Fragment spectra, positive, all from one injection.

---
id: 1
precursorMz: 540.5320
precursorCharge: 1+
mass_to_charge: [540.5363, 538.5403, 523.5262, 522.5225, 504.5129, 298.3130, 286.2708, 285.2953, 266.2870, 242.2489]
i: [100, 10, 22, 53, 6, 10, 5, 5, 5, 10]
annotation: ["C34H70NO3+ (precursor)", null, null, "C34H68NO2+ (H2O lost)", "C34H66NO+ (2 H2O lost)", null, "C17H36NO2+", null, null, null]
Interpretation: Composition C34H70NO3+; not identified further. RT = 604 s

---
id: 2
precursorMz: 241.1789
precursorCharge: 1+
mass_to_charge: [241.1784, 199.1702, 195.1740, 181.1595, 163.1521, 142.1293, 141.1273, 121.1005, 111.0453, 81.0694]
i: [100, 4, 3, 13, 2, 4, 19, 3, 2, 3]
annotation: ["C14H25O3+ (precursor)", null, "C13H23O+ (CH2O2 lost)", null, null, null, "C9H17O+ (C5H8O2 lost)", "C9H13+ (C5H12O3 lost)", null, "C6H9+ (C8H16O3 lost)"]
Interpretation: Composition C14H25O3+; not identified further. RT = 292 s

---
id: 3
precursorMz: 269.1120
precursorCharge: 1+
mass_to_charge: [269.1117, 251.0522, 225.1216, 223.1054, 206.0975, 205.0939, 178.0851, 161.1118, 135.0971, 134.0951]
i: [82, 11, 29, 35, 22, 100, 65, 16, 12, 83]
annotation: ["C12H17N2O5+ (precursor)", null, "C11H17N2O3+ (CO2 lost)", "C11H15N2O3+ (CH2O2 lost)", null, null, "C10H12NO2+ (C2H5NO3 lost)", null, null, "C9H12N+ (C3H5NO5 lost)"]
Interpretation: C12H17N2O5+; most likely C12H16N2O5 as [M+H]+. No structure assigned. Likely class: Carboxylic acids and derivatives. RT = 135 s.
Possible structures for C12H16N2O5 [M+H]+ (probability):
- NC(CCCCn1c(C=O)ccc1C(=O)O)C(=O)O (in silico) (0.18)
- other (0.82)

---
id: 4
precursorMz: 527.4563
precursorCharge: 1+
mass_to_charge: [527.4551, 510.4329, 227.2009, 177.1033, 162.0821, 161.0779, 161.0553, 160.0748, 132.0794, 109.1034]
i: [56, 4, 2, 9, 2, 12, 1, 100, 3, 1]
annotation: ["C34H59N2O2+ (precursor)", null, null, null, null, null, null, "C10H10NO+", "C9H10N+", null]
Interpretation: Neutral formula C34H58N2O2 ([M+H]+); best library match N-lignoceroyl-5-hydroxytryptamide, SMILES CCCCCCCCCCCCCCCCCCCCCCCC(=O)NCCc1c[nH]c2ccc(O)cc12. Branching and double-bond position are not determined by this spectrum. RT = 543 s

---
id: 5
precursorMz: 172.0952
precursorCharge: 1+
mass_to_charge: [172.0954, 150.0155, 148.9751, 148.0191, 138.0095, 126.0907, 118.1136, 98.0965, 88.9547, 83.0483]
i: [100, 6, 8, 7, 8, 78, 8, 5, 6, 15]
annotation: ["C8H14NO3+ (precursor)", null, null, null, null, "C7H12NO+ (CH2O2 lost)", null, "C6H12N+ (C2H2O3 lost)", null, "C5H7O+ (C3H7NO2 lost)"]
Interpretation: C8H14NO3+; most likely C8H13NO3 as [M+H]+. No structure assigned. Likely class: Carboxylic acids and derivatives. RT = 135 s

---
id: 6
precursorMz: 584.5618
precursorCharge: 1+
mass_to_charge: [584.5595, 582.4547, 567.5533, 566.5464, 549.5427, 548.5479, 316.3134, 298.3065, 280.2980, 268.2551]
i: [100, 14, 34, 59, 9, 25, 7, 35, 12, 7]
annotation: ["C36H74NO4+ (precursor)", null, null, "C36H72NO3+ (H2O lost)", null, null, null, null, "C19H38N+", null]
Interpretation: Composition C36H74NO4+; not identified further. RT = 592 s

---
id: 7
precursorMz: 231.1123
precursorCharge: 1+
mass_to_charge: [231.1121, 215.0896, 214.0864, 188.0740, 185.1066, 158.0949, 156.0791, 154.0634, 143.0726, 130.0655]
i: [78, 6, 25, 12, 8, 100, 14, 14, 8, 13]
annotation: ["C13H15N2O2+ (precursor)", null, "C13H12NO2+ (NH3 lost)", null, "C12H13N2+ (CH2O2 lost)", "C11H12N+ (C2H3NO2 lost)", "C11H10N+ (C2H5NO2 lost)", "C11H8N+ (C2H7NO2 lost)", null, "C9H8N+ (C4H7NO2 lost)"]
Interpretation: C13H15N2O2+; most likely C13H14N2O2 as [M+H]+. No structure assigned. RT = 134 s.
Possible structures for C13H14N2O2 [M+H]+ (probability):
- Tetrahydroharman-3-carboxylic acid, CC1NC(C(=O)O)Cc2c1[nH]c1ccccc21 (0.43)
- other (0.57)

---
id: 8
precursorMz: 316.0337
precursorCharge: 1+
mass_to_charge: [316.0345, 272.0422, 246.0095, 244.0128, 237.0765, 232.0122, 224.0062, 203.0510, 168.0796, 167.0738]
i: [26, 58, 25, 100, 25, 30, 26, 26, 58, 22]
annotation: ["C14H10ClF3NO2+ (precursor)", "C13H10ClF3N+ (CO2 lost)", "C13H6ClFNO+ (CH4F2O lost)", "C11H6ClF3N+ (C3H4O2 lost)", "C13H10F3N+•", "C10H6ClF3N+ (C4H4O2 lost)", null, null, "C12H10N+ (C2ClF3O2 lost)", "C9H10FNO+•"]
Interpretation: Formula C14H9ClF3NO2, ion [M+H]+. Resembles Efavirenz (O=C1Nc2ccc(Cl)cc2C(C#CC2CC2)(C(F)(F)F)O1) but not peak for peak; possibly an isomer. Belongs to Benzoxazines. RT = 326 s

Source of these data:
Organism or sample type: Homo sapiens
MS platform: maXis
Study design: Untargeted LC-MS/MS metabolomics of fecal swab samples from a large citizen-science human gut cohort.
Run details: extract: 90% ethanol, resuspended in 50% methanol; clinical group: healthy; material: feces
Title: AmericanGut3K dataset
